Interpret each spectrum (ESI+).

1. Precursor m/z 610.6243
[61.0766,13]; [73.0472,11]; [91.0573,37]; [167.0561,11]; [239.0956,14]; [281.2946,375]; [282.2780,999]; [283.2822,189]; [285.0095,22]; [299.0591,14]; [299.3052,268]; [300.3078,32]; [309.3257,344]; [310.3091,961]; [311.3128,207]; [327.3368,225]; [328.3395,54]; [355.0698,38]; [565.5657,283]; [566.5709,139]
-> The ion is C38H80N3O2+. Another ion of the same compound would help confirm this. RT 429 s.
Peaks:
281.2946: C18H37N2+
282.2780: C18H36NO+
299.3052: C18H39N2O+
309.3257: C20H41N2+
310.3091: C20H40NO+
327.3368: C20H43N2O+
565.5657: C36H73N2O2+ (C2H7N lost)

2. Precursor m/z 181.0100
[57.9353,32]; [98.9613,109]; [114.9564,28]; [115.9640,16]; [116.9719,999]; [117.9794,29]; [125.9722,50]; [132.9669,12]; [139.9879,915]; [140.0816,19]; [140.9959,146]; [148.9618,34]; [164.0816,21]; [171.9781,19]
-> Unknown. RT 433 s.

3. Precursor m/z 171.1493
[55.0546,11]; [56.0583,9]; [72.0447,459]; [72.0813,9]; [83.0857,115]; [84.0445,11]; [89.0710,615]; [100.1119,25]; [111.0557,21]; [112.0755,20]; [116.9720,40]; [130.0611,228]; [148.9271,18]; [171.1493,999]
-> Ion C9H19N2O+, likely [M+H]+ of C9H18N2O; structure open. RT 437 s.
Peaks:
72.0447: C3H6NO+ (C6H13N lost)
83.0857: C6H11+ (C3H8N2O lost)
89.0710: C3H9N2O+ (C6H10 lost)
100.1119: C6H14N+ (C3H5NO lost)
171.1493: C9H19N2O+ (precursor)

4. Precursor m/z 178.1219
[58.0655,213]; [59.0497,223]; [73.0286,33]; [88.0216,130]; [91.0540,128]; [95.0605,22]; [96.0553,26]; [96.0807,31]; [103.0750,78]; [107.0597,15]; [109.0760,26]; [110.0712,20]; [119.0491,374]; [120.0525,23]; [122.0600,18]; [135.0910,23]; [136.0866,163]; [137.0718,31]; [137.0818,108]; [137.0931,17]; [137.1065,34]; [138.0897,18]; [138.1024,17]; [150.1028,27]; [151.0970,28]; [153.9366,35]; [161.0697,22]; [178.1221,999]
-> The ion is C11H16NO+. RT 437 s.
Candidates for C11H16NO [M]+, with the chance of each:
(2-formylphenyl)methyl-trimethylazanium, C[N+](C)(C)Cc1ccccc1C=O: 18%
(3-formylphenyl)methyl-trimethylazanium, C[N+](C)(C)Cc1cccc(C=O)c1: 10%
trimethyl(phenacyl)azanium, C[N+](C)(C)CC(=O)c1ccccc1: 8%
(4-formylphenyl)methyl-trimethylazanium, C[N+](C)(C)Cc1ccc(C=O)cc1: 5%
other: 59%
Peaks:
58.0655: C3H8N+
59.0497: C3H7O+
91.0540: C7H7+ (C4H9NO lost)
96.0807: C6H10N+ (C5H6O lost)
119.0491: C8H7O+ (C3H9N lost)
122.0600: C7H8NO+ (C4H8 lost)
178.1221: C11H16NO+ (precursor)

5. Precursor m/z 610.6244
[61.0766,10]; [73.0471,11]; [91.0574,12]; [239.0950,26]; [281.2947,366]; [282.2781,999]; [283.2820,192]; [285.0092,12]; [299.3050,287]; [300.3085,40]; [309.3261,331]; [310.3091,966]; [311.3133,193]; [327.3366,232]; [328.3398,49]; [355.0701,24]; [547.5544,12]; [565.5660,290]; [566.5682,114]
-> The ion is C38H80N3O2+. Another ion of the same compound would help confirm this. RT 440 s.
Peaks:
281.2947: C18H37N2+
282.2781: C18H36NO+
299.3050: C18H39N2O+
309.3261: C20H41N2+
310.3091: C20H40NO+
327.3366: C20H43N2O+
565.5660: C36H73N2O2+ (C2H7N lost)

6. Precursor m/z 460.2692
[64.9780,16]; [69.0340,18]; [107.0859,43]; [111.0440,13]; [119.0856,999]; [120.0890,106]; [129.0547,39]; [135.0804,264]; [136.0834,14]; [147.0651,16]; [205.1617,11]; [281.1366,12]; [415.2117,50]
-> Not annotated. RT 446 s.

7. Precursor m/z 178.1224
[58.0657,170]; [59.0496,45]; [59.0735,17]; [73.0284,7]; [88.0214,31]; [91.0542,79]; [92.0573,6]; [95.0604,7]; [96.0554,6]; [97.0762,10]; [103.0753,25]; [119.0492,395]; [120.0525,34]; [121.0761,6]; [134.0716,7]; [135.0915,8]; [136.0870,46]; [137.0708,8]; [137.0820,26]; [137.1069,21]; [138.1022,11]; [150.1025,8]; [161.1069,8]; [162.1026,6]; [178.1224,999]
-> The ion is C11H16NO+. RT 447 s.
Candidates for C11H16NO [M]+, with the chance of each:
(2-formylphenyl)methyl-trimethylazanium, C[N+](C)(C)Cc1ccccc1C=O: 8%
(3-formylphenyl)methyl-trimethylazanium, C[N+](C)(C)Cc1cccc(C=O)c1: 5%
other: 87%
Peaks:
58.0657: C3H8N+
59.0496: C3H7O+
91.0542: C7H7+ (C4H9NO lost)
119.0492: C8H7O+ (C3H9N lost)
178.1224: C11H16NO+ (precursor)

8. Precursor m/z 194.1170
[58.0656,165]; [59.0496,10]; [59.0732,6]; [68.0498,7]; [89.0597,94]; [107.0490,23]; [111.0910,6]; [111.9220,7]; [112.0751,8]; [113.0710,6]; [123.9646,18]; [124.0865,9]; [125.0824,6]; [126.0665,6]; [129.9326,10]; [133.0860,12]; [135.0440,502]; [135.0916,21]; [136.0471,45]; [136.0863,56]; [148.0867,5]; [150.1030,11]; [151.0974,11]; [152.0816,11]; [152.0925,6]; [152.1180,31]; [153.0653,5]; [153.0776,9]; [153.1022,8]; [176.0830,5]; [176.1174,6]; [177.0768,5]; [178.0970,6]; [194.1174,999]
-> The ion is C11H16NO2+. RT 453 s.
Candidates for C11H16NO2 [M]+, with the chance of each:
(4-carboxyphenyl)methyl-trimethylazanium, C[N+](C)(C)Cc1ccc(C(=O)O)cc1: 41%
other: 59%
Peaks:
58.0656: C3H8N+
107.0490: C7H7O+ (C4H9NO lost)
135.0440: C8H7O2+ (C3H9N lost)
194.1174: C11H16NO2+ (precursor)

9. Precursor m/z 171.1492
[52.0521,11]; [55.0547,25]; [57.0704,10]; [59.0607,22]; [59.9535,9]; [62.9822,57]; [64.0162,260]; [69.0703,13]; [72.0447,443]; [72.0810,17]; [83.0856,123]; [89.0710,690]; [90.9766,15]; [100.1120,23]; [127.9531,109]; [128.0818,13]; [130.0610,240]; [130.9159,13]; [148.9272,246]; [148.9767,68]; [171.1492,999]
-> Ion C9H19N2O+, likely [M+H]+ of C9H18N2O; structure open. RT 457 s.
Candidates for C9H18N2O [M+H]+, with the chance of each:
3-Cyclohexyl-1,1-dimethylurea, CN(C)C(=O)NC1CCCCC1: 16%
other: 84%
Peaks:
72.0447: C3H6NO+ (C6H13N lost)
83.0856: C6H11+ (C3H8N2O lost)
89.0710: C3H9N2O+ (C6H10 lost)
171.1492: C9H19N2O+ (precursor)

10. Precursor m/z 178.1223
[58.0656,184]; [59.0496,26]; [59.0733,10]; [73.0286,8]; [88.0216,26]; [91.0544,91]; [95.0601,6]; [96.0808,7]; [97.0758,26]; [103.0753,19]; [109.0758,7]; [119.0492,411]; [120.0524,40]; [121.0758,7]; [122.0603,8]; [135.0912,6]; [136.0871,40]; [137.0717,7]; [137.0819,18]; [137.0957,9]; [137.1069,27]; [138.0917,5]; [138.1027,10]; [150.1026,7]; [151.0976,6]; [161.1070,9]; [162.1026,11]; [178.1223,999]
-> The ion is C11H16NO+. RT 457 s.
Candidates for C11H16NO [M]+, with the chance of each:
(2-formylphenyl)methyl-trimethylazanium, C[N+](C)(C)Cc1ccccc1C=O: 8%
(3-formylphenyl)methyl-trimethylazanium, C[N+](C)(C)Cc1cccc(C=O)c1: 5%
other: 87%
Peaks:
58.0656: C3H8N+
59.0496: C3H7O+
91.0544: C7H7+ (C4H9NO lost)
119.0492: C8H7O+ (C3H9N lost)
178.1223: C11H16NO+ (precursor)

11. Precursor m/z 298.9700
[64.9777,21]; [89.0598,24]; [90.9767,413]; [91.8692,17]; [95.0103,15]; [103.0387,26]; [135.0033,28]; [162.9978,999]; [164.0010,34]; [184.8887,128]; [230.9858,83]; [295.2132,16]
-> Unknown. RT 458 s.

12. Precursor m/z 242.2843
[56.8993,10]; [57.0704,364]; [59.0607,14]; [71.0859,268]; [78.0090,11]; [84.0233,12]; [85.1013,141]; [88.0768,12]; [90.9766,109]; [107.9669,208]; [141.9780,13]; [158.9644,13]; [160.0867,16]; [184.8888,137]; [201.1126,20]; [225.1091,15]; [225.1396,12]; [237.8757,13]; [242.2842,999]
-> The ion is C16H36N+. Likely class: Organonitrogen compounds. RT 460 s.
Peaks:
57.0704: C4H9+
71.0859: C5H11+
85.1013: C6H13+
242.2842: C16H36N+ (precursor)

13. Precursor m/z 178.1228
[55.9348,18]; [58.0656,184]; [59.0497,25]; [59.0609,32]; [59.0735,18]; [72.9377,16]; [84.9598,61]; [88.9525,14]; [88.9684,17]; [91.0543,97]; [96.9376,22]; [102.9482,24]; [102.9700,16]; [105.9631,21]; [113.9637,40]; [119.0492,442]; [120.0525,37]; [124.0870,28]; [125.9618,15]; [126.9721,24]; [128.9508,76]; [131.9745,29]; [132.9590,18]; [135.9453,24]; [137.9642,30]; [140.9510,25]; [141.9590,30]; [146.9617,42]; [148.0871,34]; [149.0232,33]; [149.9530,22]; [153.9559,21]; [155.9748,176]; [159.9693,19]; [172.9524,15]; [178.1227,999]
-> The ion is C11H16NO+. RT 468 s.
Candidates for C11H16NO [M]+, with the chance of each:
(2-formylphenyl)methyl-trimethylazanium, C[N+](C)(C)Cc1ccccc1C=O: 27%
trimethyl(phenacyl)azanium, C[N+](C)(C)CC(=O)c1ccccc1: 17%
(3-formylphenyl)methyl-trimethylazanium, C[N+](C)(C)Cc1cccc(C=O)c1: 11%
(4-formylphenyl)methyl-trimethylazanium, C[N+](C)(C)Cc1ccc(C=O)cc1: 7%
other: 38%
Peaks:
58.0656: C3H8N+
59.0497: C3H7O+
91.0543: C7H7+ (C4H9NO lost)
119.0492: C8H7O+ (C3H9N lost)
178.1227: C11H16NO+ (precursor)

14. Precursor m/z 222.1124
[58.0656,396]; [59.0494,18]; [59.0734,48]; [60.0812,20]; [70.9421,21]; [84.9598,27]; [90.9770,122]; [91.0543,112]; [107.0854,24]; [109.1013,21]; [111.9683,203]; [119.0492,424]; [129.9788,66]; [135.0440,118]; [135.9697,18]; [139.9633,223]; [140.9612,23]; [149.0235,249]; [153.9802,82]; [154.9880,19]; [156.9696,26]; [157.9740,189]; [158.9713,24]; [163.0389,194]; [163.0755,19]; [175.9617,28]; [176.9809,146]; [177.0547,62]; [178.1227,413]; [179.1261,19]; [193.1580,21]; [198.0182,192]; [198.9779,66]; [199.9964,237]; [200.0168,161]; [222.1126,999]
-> The ion is C12H16NO3+. RT 476 s.
Peaks:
58.0656: C3H8N+
59.0494: C3H7O+
60.0812: C3H10N+
91.0543: C7H7+
107.0854: C8H11+
109.1013: C8H13+
119.0492: C8H7O+
135.0440: C8H7O2+ (C4H9NO lost)
149.0235: C8H5O3+ (C4H11N lost)
163.0389: C9H7O3+ (C3H9N lost)
163.0755: C10H11O2+ (C2H5NO lost)
177.0547: C10H9O3+ (C2H7N lost)
178.1227: C11H16NO+ (CO2 lost)
222.1126: C12H16NO3+ (precursor)

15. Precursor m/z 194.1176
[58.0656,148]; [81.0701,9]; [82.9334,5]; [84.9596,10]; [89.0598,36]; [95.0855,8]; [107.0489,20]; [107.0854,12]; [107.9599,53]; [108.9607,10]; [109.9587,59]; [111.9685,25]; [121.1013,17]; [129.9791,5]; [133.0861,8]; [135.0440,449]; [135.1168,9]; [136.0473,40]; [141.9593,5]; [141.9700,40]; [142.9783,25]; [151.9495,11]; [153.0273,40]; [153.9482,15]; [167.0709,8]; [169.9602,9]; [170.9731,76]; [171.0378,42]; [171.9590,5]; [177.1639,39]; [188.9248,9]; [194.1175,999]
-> The ion is C11H16NO2+. RT 484 s.
Candidates, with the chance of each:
4-[2-(methylamino)propyl]benzoic acid, CNC(C)Cc1ccc(C(=O)O)cc1 as [M+H]+: 6%
3,4-Methylenedioxy-N-methylamphetamine (MDMA), CNC(C)Cc1ccc2c(c1)OCO2 as [M+H]+: 6%
(4-carboxyphenyl)methyl-trimethylazanium, C[N+](C)(C)Cc1ccc(C(=O)O)cc1 as [M]+: 5%
other: 83%
Peaks:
58.0656: C3H8N+
107.0489: C7H7O+ (C4H9NO lost)
135.0440: C8H7O2+ (C3H9N lost)
194.1175: C11H16NO2+ (precursor)

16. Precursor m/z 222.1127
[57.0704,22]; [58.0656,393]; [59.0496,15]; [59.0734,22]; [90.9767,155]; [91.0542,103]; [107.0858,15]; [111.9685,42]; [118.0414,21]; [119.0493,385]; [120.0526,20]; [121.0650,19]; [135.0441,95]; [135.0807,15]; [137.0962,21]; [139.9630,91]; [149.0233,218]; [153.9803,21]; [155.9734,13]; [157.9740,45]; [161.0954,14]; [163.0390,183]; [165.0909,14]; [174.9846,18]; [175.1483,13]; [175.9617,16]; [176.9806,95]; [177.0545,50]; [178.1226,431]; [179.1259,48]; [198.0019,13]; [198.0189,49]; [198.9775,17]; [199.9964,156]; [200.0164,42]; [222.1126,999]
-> The ion is C12H16NO3+. RT 486 s.
Candidates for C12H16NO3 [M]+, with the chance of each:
C[N+](C)(C)CC(=O)c1ccc(C(=O)O)cc1 (in silico): 9%
C[N+](C)(C)C(C(=O)O)C(=O)c1ccccc1 (in silico): 7%
other: 84%
Peaks:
57.0704: C4H9+
58.0656: C3H8N+
91.0542: C7H7+
119.0493: C8H7O+
121.0650: C8H9O+
135.0441: C8H7O2+ (C4H9NO lost)
137.0962: C9H13O+ (C3H3NO2 lost)
149.0233: C8H5O3+ (C4H11N lost)
163.0390: C9H7O3+ (C3H9N lost)
177.0545: C10H9O3+ (C2H7N lost)
178.1226: C11H16NO+ (CO2 lost)
222.1126: C12H16NO3+ (precursor)

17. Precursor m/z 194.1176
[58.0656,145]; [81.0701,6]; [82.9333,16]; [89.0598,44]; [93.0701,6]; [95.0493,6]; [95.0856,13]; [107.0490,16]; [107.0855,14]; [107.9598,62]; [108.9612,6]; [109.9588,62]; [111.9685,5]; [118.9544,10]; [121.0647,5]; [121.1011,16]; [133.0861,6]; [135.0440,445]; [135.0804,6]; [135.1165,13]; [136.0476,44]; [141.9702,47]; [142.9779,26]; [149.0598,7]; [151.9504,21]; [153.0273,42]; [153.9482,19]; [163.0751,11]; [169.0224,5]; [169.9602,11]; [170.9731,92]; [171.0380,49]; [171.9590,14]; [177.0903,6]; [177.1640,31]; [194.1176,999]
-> The ion is C11H16NO2+. RT 495 s.
Candidates, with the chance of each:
4-[2-(methylamino)propyl]benzoic acid, CNC(C)Cc1ccc(C(=O)O)cc1 as [M+H]+: 6%
3,4-Methylenedioxy-N-methylamphetamine (MDMA), CNC(C)Cc1ccc2c(c1)OCO2 as [M+H]+: 6%
(4-carboxyphenyl)methyl-trimethylazanium, C[N+](C)(C)Cc1ccc(C(=O)O)cc1 as [M]+: 5%
other: 83%
Peaks:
58.0656: C3H8N+
135.0440: C8H7O2+ (C3H9N lost)
194.1176: C11H16NO2+ (precursor)

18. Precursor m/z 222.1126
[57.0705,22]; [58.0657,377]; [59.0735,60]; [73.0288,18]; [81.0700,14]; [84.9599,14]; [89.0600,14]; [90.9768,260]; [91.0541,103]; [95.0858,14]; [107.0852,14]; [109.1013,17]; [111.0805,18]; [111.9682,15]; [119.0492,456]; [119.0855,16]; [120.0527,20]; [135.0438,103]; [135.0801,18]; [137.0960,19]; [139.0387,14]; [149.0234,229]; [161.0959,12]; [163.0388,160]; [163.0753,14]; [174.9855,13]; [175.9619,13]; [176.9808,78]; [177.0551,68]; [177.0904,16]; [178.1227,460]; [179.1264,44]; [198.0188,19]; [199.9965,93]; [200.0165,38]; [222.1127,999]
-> The ion is C12H16NO3+. RT 496 s.
Candidates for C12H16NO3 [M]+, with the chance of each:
C[N+](C)(C)CC(=O)c1ccc(C(=O)O)cc1 (in silico): 9%
C[N+](C)(C)C(C(=O)O)C(=O)c1ccccc1 (in silico): 7%
other: 84%
Peaks:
57.0705: C4H9+
58.0657: C3H8N+
91.0541: C7H7+
111.0805: C7H11O+
119.0492: C8H7O+
135.0438: C8H7O2+ (C4H9NO lost)
137.0960: C9H13O+ (C3H3NO2 lost)
149.0234: C8H5O3+ (C4H11N lost)
163.0388: C9H7O3+ (C3H9N lost)
177.0551: C10H9O3+ (C2H7N lost)
178.1227: C11H16NO+ (CO2 lost)
222.1127: C12H16NO3+ (precursor)

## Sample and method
Study organism: Rattus norvegicus
Acquired on: Q Exactive
Dataset: ONR RatStudy
Tags: Sleep Deprivation
